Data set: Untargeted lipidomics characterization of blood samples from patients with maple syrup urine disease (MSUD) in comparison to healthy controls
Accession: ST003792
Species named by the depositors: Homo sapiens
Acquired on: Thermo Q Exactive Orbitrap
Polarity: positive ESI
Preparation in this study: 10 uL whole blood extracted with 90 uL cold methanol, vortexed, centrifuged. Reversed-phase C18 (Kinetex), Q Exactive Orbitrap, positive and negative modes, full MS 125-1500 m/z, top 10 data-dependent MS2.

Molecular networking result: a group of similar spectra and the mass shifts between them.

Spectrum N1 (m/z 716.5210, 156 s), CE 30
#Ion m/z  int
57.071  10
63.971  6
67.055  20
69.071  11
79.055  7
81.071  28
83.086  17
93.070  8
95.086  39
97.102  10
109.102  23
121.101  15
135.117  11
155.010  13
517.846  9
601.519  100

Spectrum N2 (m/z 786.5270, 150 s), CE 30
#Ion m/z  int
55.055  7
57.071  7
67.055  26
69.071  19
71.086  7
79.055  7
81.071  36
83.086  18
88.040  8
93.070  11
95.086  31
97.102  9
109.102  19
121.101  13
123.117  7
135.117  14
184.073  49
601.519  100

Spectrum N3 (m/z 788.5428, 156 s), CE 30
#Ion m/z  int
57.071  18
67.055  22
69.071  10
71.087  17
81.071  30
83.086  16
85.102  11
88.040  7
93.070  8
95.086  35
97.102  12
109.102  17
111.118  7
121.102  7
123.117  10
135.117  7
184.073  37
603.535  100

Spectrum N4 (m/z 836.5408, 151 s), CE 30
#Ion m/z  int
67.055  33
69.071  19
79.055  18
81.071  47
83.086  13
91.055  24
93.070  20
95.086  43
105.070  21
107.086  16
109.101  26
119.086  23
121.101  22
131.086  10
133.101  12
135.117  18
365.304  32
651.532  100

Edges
N2 to N3: +2.016, +H2
N1 to N2: +70.006, +C3H2O2
N2 to N4: +50.014, +C4H2

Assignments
N2: Lipid: PS 36:3 (C42H76NO10P, [M+H]+). Only the total of carbons and double bonds is known.
N3: [M+H]+ of PS 36:2, C42H78NO10P (rule-based lipid annotation). Sum composition; the individual chains are not resolved.
N1: Ion formula C39H75NO8P+; adduct and structure open. Class: Glycerophospholipids.
N4: Fragment formulas: 109.101 C8H13+, 95.086 C7H11+, 81.071 C6H9+, 67.055 C5H7+. Ion formula C46H79NO10P+; adduct and structure open.
